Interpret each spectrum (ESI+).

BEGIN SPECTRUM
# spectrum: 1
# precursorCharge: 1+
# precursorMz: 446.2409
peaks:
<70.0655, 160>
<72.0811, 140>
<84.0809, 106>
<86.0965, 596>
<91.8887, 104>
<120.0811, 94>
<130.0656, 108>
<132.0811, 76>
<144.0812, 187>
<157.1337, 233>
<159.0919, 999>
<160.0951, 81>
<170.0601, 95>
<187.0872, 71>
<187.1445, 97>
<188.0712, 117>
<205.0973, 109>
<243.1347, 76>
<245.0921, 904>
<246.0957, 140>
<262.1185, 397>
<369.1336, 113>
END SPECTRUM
Likely formula C22H31N5O5 ([M+H]+, ion C22H32N5O5+). Class: Polypeptides. RT = 2.8 min.
Peaks:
m/z 262.1185 C13H16N3O3+
m/z 245.0921 C13H13N2O3+
m/z 243.1347 C11H19N2O4+
m/z 205.0973 C11H13N2O2+
m/z 188.0712 C11H10NO2+
m/z 187.1445 C9H19N2O2+
m/z 187.0872 C11H11N2O+
m/z 170.0601 C11H8NO+
m/z 159.0919 C10H11N2+
m/z 157.1337 C8H17N2O+
m/z 144.0812 C10H10N+
m/z 132.0811 C9H10N+
m/z 130.0656 C9H8N+
m/z 120.0811 C8H10N+
m/z 86.0965 C5H12N+
m/z 84.0809 C5H10N+
m/z 72.0811 C4H10N+
m/z 70.0655 C4H8N+
Ranked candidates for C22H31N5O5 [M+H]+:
CC(C)CC(NC(=O)C(C)N)C(=O)NC(Cc1c[nH]c2ccccc12)C(=O)NCC(=O)O (in silico) 0.07
CCC(C)C(NC(=O)C(C)N)C(=O)NC(Cc1c[nH]c2ccccc12)C(=O)NCC(=O)O (in silico) 0.03
none of these 0.90

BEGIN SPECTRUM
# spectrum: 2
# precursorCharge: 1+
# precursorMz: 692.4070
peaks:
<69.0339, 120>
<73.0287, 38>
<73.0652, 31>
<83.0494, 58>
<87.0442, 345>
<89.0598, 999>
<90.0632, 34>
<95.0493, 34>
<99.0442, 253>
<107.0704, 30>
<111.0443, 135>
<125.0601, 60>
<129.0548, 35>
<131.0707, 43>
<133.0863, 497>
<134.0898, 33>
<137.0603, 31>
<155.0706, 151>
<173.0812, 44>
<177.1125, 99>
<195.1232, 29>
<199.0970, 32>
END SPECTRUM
Likely formula C30H58O16 ([M+NH4]+, ion C30H62NO16+). RT = 2.8 min.
Peaks:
m/z 177.1125 C8H17O4+
m/z 173.0812 C8H13O4+
m/z 155.0706 C8H11O3+
m/z 133.0863 C6H13O3+
m/z 131.0707 C6H11O3+
m/z 125.0601 C7H9O2+
m/z 111.0443 C6H7O2+
m/z 99.0442 C5H7O2+
m/z 89.0598 C4H9O2+
m/z 87.0442 C4H7O2+
m/z 83.0494 C5H7O+
m/z 69.0339 C4H5O+

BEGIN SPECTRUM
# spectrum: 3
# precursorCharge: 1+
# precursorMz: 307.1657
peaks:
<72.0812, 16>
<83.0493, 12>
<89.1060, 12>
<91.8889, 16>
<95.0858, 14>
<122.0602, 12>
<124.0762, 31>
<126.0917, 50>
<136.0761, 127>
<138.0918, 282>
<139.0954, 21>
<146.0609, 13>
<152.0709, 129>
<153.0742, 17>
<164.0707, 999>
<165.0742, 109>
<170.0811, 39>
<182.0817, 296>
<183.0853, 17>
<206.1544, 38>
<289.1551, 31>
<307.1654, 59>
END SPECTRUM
The ion is C16H23N2O4+. RT = 2.8 min.
Peaks:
m/z 307.1654 C16H23N2O4+ precursor
m/z 182.0817 C9H12NO3+
m/z 164.0707 C9H10NO2+
m/z 152.0709 C8H10NO2+
m/z 138.0918 C8H12NO+
m/z 136.0761 C8H10NO+
m/z 126.0917 C7H12NO+

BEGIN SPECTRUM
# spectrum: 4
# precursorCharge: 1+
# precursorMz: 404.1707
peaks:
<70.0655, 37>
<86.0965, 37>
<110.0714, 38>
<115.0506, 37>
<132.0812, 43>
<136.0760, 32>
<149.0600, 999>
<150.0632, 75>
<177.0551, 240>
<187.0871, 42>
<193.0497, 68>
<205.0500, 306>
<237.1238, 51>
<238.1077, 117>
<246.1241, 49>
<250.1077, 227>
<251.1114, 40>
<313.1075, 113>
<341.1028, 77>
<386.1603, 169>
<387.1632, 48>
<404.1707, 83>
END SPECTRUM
The ion is C21H26NO7+. RT = 2.9 min.
Peaks:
m/z 404.1707 C21H26NO7+ precursor
m/z 386.1603 C21H24NO6+ (H2O lost)
m/z 341.1028 C19H17O6+ (C2H9NO lost)
m/z 313.1075 C18H17O5+ (C3H9NO2 lost)
m/z 250.1077 C13H16NO4+
m/z 238.1077 C12H16NO4+
m/z 205.0500 C11H9O4+
m/z 193.0497 C10H9O4+
m/z 177.0551 C10H9O3+
m/z 149.0600 C9H9O2+
m/z 132.0812 C9H10N+

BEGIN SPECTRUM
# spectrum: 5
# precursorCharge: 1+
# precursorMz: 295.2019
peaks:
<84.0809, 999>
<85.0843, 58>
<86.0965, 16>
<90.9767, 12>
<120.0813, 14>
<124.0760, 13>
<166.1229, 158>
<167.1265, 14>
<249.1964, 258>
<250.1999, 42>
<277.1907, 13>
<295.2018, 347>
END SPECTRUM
The ion is C16H27N2O3+. RT = 3.0 min.
Peaks:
m/z 295.2018 C16H27N2O3+ precursor
m/z 249.1964 C15H25N2O+ (CH2O2 lost)
m/z 166.1229 C10H16NO+
m/z 84.0809 C5H10N+

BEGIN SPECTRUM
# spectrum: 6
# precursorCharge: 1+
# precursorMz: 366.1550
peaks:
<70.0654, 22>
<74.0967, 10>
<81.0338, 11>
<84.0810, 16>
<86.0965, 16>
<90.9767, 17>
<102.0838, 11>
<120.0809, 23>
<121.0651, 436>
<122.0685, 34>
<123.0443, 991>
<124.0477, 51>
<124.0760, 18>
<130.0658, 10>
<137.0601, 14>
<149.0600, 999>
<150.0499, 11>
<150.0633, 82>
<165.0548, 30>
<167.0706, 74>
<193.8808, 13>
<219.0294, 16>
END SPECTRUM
Likely formula C18H20O7 ([M+NH4]+, ion C18H24NO7+). RT = 3.0 min.
Peaks:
m/z 167.0706 C9H11O3+
m/z 149.0600 C9H9O2+
m/z 123.0443 C7H7O2+
m/z 121.0651 C8H9O+

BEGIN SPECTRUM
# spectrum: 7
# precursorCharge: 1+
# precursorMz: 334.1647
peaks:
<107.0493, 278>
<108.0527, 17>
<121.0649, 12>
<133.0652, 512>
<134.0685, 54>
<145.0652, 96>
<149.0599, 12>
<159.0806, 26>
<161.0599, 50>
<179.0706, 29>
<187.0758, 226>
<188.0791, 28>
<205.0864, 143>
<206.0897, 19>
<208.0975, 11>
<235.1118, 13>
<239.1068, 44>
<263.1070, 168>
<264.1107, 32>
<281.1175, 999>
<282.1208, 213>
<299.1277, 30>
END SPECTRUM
Likely formula C18H20O5 ([M+NH4]+, ion C18H24NO5+). RT = 3.0 min.
Peaks:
m/z 281.1175 C18H17O3+ (2 H2O + NH3 lost)
m/z 263.1070 C18H15O2+ (H9NO3 lost)
m/z 239.1068 C16H15O2+ (C2H9NO3 lost)
m/z 205.0864 C12H13O3+
m/z 187.0758 C12H11O2+
m/z 161.0599 C10H9O2+
m/z 145.0652 C10H9O+
m/z 133.0652 C9H9O+
m/z 107.0493 C7H7O+

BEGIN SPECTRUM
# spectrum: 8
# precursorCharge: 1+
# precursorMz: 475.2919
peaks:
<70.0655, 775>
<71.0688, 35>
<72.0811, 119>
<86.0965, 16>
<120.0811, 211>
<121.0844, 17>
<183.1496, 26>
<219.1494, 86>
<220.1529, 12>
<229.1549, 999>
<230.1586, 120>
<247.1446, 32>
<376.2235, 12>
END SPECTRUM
The ion is C25H39N4O5+. Class: Polypeptides. RT = 3.1 min.
Peaks:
m/z 229.1549 C11H21N2O3+
m/z 219.1494 C13H19N2O+
m/z 120.0811 C8H10N+
m/z 72.0811 C4H10N+
m/z 70.0655 C4H8N+

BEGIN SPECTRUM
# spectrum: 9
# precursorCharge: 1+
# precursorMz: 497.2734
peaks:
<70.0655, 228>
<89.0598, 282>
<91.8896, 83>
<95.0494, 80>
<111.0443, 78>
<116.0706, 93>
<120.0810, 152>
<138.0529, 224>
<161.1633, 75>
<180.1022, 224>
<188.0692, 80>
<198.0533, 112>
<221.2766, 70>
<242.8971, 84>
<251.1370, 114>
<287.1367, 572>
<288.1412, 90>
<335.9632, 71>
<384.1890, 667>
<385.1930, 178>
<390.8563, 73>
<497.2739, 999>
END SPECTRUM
Likely formula C25H38N4O5 ([M+Na]+, ion C25H38N4NaO5+). Class: Polypeptides. RT = 3.1 min.
Peaks:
m/z 497.2739 C25H38N4NaO5+ precursor
m/z 384.1890 C19H27N3NaO4+
m/z 287.1367 C14H20N2NaO3+
m/z 251.1370 C11H20N2NaO3+
m/z 198.0533 C10H9NNaO2+
m/z 188.0692 C9H11NNaO2+
m/z 180.1022 C10H14NO2+
m/z 138.0529 C5H9NNaO2+
m/z 120.0810 C8H10N+
m/z 116.0706 C5H10NO2+
m/z 111.0443 C6H7O2+
m/z 95.0494 C6H7O+
m/z 70.0655 C4H8N+
Ranked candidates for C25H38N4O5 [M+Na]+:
CCC(C)C(NC(=O)C1CCCN1C(=O)C(Cc1ccccc1)NC(=O)C(N)C(C)C)C(=O)O (in silico) 0.07
CC(C)CC(NC(=O)C1CCCN1C(=O)C(Cc1ccccc1)NC(=O)C(N)C(C)C)C(=O)O (in silico) 0.06
none of these 0.87

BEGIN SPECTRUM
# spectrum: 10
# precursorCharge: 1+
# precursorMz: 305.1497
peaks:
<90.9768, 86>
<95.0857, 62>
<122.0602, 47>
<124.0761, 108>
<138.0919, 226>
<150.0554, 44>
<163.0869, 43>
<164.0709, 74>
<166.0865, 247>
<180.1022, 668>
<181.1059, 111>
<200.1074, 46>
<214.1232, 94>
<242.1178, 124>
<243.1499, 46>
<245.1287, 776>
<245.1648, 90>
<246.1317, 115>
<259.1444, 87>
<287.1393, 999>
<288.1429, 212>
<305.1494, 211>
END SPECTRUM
Likely formula C16H20N2O4 ([M+H]+, ion C16H21N2O4+). RT = 3.1 min.
Peaks:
m/z 305.1494 C16H21N2O4+ precursor
m/z 287.1393 C16H19N2O3+ (H2O lost)
m/z 259.1444 C15H19N2O2+ (CH2O2 lost)
m/z 245.1287 C14H17N2O2+ (C2H4O2 lost)
m/z 243.1499 C15H19N2O+ (CH2O3 lost)
m/z 242.1178 C15H16NO2+ (CH5NO2 lost)
m/z 214.1232 C14H16NO+ (C2H5NO3 lost)
m/z 200.1074 C13H14NO+
m/z 180.1022 C10H14NO2+
m/z 166.0865 C9H12NO2+
m/z 164.0709 C9H10NO2+
m/z 163.0869 C9H11N2O+
m/z 150.0554 C8H8NO2+
m/z 138.0919 C8H12NO+
m/z 124.0761 C7H10NO+
m/z 122.0602 C7H8NO+
m/z 95.0857 C7H11+

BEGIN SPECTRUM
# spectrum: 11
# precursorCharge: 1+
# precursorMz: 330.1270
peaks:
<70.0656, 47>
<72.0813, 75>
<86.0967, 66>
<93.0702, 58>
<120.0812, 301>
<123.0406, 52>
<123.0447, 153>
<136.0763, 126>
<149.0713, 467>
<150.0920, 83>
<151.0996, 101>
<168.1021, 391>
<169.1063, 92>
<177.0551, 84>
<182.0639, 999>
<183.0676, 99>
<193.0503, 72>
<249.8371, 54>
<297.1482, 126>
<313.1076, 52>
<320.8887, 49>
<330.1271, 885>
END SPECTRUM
Level 3: C17H19N3O2S | [M+H]+ | Ufiprazole or isomer | COc1c(C)cnc(CSc2nc3ccc(OC)cc3[nH]2)c1C. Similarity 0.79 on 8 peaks. RT = 3.1 min.
Peaks:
m/z 330.1271 C17H20N3O2S+ precursor
m/z 297.1482 C17H19N3O2+•
m/z 182.0639 C9H12NOS+
m/z 168.1021 C9H14NO2+
m/z 151.0996 C9H13NO+•
m/z 150.0920 C9H12NO+
m/z 149.0713 C8H9N2O+
m/z 136.0763 C8H10NO+
m/z 120.0812 C8H10N+

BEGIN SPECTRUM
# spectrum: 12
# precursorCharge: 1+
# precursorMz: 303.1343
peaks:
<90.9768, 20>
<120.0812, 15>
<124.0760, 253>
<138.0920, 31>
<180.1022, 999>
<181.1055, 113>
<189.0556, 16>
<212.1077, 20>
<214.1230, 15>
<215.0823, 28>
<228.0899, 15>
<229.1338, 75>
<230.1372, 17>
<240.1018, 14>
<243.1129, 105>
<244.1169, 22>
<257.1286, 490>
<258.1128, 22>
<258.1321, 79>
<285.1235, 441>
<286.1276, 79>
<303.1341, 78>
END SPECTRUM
The ion is C16H19N2O4+. RT = 3.2 min.
Peaks:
m/z 303.1341 C16H19N2O4+ precursor
m/z 285.1235 C16H17N2O3+ (H2O lost)
m/z 257.1286 C15H17N2O2+ (CH2O2 lost)
m/z 243.1129 C14H15N2O2+ (C2H4O2 lost)
m/z 229.1338 C14H17N2O+ (C2H2O3 lost)
m/z 180.1022 C10H14NO2+
m/z 124.0760 C7H10NO+

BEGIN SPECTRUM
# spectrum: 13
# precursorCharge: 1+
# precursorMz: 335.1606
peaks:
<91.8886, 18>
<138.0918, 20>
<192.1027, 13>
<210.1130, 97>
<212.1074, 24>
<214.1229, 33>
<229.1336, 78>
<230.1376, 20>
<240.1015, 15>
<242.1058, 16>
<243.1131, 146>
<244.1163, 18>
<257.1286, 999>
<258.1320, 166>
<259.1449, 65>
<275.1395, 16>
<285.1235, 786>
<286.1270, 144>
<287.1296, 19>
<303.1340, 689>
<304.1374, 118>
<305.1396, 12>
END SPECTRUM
Likely formula C17H22N2O5 ([M+H]+, ion C17H23N2O5+). RT = 3.2 min.
Peaks:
m/z 303.1340 C16H19N2O4+ (CH4O lost)
m/z 285.1235 C16H17N2O3+ (CH6O2 lost)
m/z 259.1449 C15H19N2O2+ (C2H4O3 lost)
m/z 257.1286 C15H17N2O2+ (C2H6O3 lost)
m/z 243.1131 C14H15N2O2+ (C3H8O3 lost)
m/z 229.1336 C14H17N2O+
m/z 210.1130 C11H16NO3+

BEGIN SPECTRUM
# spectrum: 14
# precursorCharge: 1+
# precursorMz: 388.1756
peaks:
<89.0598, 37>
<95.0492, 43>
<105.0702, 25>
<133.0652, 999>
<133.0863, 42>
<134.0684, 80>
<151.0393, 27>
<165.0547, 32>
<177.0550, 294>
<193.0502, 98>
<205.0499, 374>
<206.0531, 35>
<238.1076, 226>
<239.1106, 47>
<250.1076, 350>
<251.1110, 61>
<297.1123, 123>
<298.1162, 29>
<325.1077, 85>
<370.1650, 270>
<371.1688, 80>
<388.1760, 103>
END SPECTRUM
Best ion formula, uncertain: C21H26NO6+. RT = 3.3 min.
Peaks:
m/z 388.1760 C21H26NO6+ precursor
m/z 370.1650 C21H24NO5+ (H2O lost)
m/z 325.1077 C19H17O5+ (C2H9NO lost)
m/z 297.1123 C18H17O4+ (C3H9NO2 lost)
m/z 250.1076 C13H16NO4+
m/z 238.1076 C12H16NO4+
m/z 205.0499 C11H9O4+
m/z 193.0502 C10H9O4+
m/z 177.0550 C10H9O3+
m/z 133.0652 C9H9O+
m/z 95.0492 C6H7O+

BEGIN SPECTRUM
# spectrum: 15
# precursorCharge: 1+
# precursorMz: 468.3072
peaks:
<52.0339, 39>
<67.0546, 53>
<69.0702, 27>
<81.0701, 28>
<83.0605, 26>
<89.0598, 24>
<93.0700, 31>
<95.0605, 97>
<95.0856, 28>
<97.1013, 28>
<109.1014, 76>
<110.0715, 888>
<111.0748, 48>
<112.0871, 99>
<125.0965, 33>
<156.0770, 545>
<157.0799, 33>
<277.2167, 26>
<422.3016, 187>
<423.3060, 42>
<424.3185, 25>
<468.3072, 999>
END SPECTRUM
Likely formula C24H41N3O6 ([M+H]+, ion C24H42N3O6+). RT = 3.3 min.
Peaks:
m/z 468.3072 C24H42N3O6+ precursor
m/z 422.3016 C23H40N3O4+ (CH2O2 lost)
m/z 156.0770 C6H10N3O2+
m/z 112.0871 C5H10N3+
m/z 110.0715 C5H8N3+
m/z 109.1014 C8H13+
m/z 95.0605 C5H7N2+
m/z 67.0546 C5H7+

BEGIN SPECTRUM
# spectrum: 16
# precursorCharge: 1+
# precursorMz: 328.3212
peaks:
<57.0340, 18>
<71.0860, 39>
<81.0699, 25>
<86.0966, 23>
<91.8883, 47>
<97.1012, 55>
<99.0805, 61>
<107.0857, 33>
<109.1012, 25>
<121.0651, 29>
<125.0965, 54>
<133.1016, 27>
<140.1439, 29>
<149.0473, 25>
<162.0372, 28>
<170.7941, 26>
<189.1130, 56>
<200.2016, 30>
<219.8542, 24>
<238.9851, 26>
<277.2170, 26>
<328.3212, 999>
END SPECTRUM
The ion is C20H42NO2+. RT = 3.3 min.
Peaks:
m/z 328.3212 C20H42NO2+ precursor
m/z 200.2016 C12H26NO+
m/z 140.1439 C9H18N+
m/z 133.1016 C10H13+
m/z 125.0965 C8H13O+
m/z 109.1012 C8H13+
m/z 107.0857 C8H11+
m/z 99.0805 C6H11O+
m/z 97.1012 C7H13+
m/z 86.0966 C5H12N+
m/z 81.0699 C6H9+
m/z 71.0860 C5H11+
m/z 57.0340 C3H5O+

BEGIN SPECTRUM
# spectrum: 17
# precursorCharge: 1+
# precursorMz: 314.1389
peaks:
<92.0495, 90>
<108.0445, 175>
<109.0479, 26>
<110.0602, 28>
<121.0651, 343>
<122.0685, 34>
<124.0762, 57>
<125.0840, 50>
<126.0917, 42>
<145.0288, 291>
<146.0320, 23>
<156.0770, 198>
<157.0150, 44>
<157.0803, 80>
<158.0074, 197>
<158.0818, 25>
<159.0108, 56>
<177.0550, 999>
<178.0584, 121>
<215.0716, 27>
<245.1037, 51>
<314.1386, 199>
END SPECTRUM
Level 3: C18H19NO4 | [M+H]+ | feruloyltyramine or isomer | c1(CCN=C(O)C=Cc2ccc(O)c(OC)c2)ccc(O)cc1. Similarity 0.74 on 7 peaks. RT = 3.4 min.
Peaks:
m/z 314.1386 C18H20NO4+ precursor
m/z 177.0550 C10H9O3+
m/z 145.0288 C9H5O2+
m/z 121.0651 C8H9O+

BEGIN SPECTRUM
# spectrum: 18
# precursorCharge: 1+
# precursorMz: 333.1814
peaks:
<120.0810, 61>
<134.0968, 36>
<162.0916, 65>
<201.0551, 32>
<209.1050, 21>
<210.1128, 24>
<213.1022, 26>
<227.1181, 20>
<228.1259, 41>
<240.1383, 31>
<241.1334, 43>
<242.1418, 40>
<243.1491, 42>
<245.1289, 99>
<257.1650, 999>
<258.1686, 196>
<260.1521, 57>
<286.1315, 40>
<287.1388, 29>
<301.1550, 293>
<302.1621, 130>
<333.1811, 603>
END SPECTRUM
Likely formula C18H24N2O4 ([M+H]+, ion C18H25N2O4+). RT = 3.5 min.
Peaks:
m/z 333.1811 C18H25N2O4+ precursor
m/z 302.1621 C17H22N2O3+•
m/z 301.1550 C17H21N2O3+ (CH4O lost)
m/z 257.1650 C16H21N2O+ (C2H4O3 lost)
m/z 245.1289 C14H17N2O2+ (C4H8O2 lost)
m/z 243.1491 C15H19N2O+ (C3H6O3 lost)
m/z 241.1334 C15H17N2O+ (C3H8O3 lost)
m/z 162.0916 C10H12NO+
m/z 120.0810 C8H10N+

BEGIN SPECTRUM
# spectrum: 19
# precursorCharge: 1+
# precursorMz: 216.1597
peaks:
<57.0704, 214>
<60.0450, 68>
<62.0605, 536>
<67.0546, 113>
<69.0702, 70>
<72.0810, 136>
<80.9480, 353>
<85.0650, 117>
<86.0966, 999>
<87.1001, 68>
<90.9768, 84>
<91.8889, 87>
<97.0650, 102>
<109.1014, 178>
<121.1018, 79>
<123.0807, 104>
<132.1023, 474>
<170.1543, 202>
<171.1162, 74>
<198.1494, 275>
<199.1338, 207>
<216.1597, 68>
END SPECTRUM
The ion is C11H22NO3+. RT = 3.5 min.
Peaks:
m/z 216.1597 C11H22NO3+ precursor
m/z 199.1338 C11H19O3+ (NH3 lost)
m/z 198.1494 C11H20NO2+ (H2O lost)
m/z 170.1543 C10H20NO+ (CH2O2 lost)
m/z 132.1023 C6H14NO2+ (C5H8O lost)
m/z 123.0807 C8H11O+ (C3H11NO2 lost)
m/z 121.1018 C9H13+ (C2H9NO3 lost)
m/z 109.1014 C8H13+
m/z 97.0650 C6H9O+
m/z 86.0966 C5H12N+
m/z 85.0650 C5H9O+
m/z 72.0810 C4H10N+
m/z 69.0702 C5H9+
m/z 67.0546 C5H7+
m/z 62.0605 C2H8NO+
m/z 60.0450 C2H6NO+
m/z 57.0704 C4H9+

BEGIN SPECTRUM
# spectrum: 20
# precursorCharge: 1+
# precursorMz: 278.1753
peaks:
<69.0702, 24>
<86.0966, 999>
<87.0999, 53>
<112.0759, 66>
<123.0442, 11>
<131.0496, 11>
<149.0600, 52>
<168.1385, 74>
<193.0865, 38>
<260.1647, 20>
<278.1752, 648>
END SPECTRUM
The ion is C16H24NO3+. RT = 3.6 min.
Peaks:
m/z 278.1752 C16H24NO3+ precursor
m/z 168.1385 C10H18NO+
m/z 149.0600 C9H9O2+
m/z 112.0759 C6H10NO+
m/z 86.0966 C5H12N+

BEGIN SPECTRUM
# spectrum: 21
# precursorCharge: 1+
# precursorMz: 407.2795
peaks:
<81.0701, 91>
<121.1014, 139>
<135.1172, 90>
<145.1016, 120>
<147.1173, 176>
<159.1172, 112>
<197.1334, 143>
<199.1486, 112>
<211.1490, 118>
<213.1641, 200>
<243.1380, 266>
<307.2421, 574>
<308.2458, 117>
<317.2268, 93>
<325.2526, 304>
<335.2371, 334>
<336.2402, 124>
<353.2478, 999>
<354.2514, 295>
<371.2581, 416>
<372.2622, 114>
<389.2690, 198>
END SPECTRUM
3-alpha-7-beta-12-keto, C24H38O5, [M+H]+, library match (level 2). SMILES CC(CCC(=O)O)C1CCC2C3C(O)CC4CC(O)CCC4(C)C3CC(=O)C12C. RT = 3.6 min.
Peaks:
m/z 389.2690 C24H37O4+ (H2O lost)
m/z 371.2581 C24H35O3+ (2 H2O lost)
m/z 353.2478 C24H33O2+ (3 H2O lost)
m/z 335.2371 C24H31O+ (H8O4 lost)
m/z 325.2526 C23H33O+ (CH6O4 lost)
m/z 317.2268 C24H29+ (H10O5 lost)
m/z 307.2421 C23H31+
m/z 213.1641 C16H21+
m/z 211.1490 C16H19+
m/z 199.1486 C15H19+
m/z 197.1334 C15H17+
m/z 159.1172 C12H15+
m/z 147.1173 C11H15+
m/z 145.1016 C11H13+
m/z 135.1172 C10H15+
m/z 121.1014 C9H13+
m/z 81.0701 C6H9+

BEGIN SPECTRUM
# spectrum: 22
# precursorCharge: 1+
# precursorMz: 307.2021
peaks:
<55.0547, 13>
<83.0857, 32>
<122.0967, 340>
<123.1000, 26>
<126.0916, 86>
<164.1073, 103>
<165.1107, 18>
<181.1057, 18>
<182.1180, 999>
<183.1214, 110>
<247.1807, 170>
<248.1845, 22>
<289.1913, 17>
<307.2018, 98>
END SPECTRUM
Best ion formula, uncertain: C17H27N2O3+. RT = 3.6 min.
Peaks:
m/z 307.2018 C17H27N2O3+ precursor
m/z 247.1807 C15H23N2O+ (C2H4O2 lost)
m/z 182.1180 C10H16NO2+
m/z 164.1073 C10H14NO+
m/z 126.0916 C7H12NO+
m/z 122.0967 C8H12N+

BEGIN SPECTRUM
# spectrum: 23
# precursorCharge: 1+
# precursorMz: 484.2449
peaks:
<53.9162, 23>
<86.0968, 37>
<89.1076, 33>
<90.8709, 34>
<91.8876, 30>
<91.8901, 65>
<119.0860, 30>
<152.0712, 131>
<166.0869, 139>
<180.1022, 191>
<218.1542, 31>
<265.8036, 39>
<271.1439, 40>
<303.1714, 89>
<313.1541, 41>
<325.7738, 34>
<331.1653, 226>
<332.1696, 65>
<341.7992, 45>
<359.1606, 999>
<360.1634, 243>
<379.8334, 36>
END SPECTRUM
Likely formula C26H33N3O6 ([M+H]+, ion C26H34N3O6+). Class: Tetrapyrroles and derivatives. RT = 3.7 min.
Peaks:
m/z 359.1606 C19H23N2O5+
m/z 331.1653 C18H23N2O4+
m/z 303.1714 C17H23N2O3+
m/z 271.1439 C16H19N2O2+
m/z 180.1022 C10H14NO2+
m/z 166.0869 C9H12NO2+
m/z 152.0712 C8H10NO2+

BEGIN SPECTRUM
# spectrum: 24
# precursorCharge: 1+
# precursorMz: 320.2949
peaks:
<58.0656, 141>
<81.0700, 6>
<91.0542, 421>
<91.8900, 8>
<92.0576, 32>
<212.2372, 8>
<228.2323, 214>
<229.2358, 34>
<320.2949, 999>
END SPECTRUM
Likely formula C21H38NO ([M]+, ion C21H38NO+). Class: Benzene and substituted derivatives. RT = 3.8 min.
Peaks:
m/z 320.2949 C21H38NO+ precursor
m/z 228.2323 C14H30NO+ (C7H8 lost)
m/z 91.0542 C7H7+
m/z 58.0656 C3H8N+
Ranked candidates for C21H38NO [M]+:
benzyl-(12-hydroxydodecyl)-dimethylazanium, C[N+](C)(CCCCCCCCCCCCO)Cc1ccccc1 0.48
benzyl-(2-hydroxydodecyl)-dimethylazanium, CCCCCCCCCCC(O)C[N+](C)(C)Cc1ccccc1 0.12
benzyl-(11-hydroxydodecyl)-dimethylazanium, CC(O)CCCCCCCCCC[N+](C)(C)Cc1ccccc1 0.10
none of these 0.30

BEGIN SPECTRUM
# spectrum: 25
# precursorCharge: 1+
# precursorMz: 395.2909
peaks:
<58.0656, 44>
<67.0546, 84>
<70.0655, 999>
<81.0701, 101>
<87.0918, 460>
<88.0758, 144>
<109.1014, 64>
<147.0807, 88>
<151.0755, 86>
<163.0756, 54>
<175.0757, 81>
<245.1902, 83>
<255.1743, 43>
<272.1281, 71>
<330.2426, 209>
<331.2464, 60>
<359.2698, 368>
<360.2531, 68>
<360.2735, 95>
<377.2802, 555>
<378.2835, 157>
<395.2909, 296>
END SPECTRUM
Likely formula C22H38N2O4 ([M+H]+, ion C22H39N2O4+). RT = 3.8 min.
Peaks:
m/z 395.2909 C22H39N2O4+ precursor
m/z 377.2802 C22H37N2O3+ (H2O lost)
m/z 360.2531 C22H34NO3+ (H2O + NH3 lost)
m/z 359.2698 C22H35N2O2+ (2 H2O lost)
m/z 330.2426 C21H32NO2+ (CH7NO2 lost)
m/z 245.1902 C17H25O+
m/z 175.0757 C11H11O2+
m/z 163.0756 C10H11O2+
m/z 151.0755 C9H11O2+
m/z 147.0807 C10H11O+
m/z 109.1014 C8H13+
m/z 88.0758 C4H10NO+
m/z 87.0918 C4H11N2+
m/z 81.0701 C6H9+
m/z 70.0655 C4H8N+
m/z 67.0546 C5H7+
m/z 58.0656 C3H8N+

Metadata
Sample origin: Homo sapiens
Instrument: Q Exactive
Preparation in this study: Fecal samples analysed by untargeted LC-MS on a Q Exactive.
Material: feces
Clinical group: inflammatory bowel disease
Project: IBD Stool Samples Metabolomics
Repository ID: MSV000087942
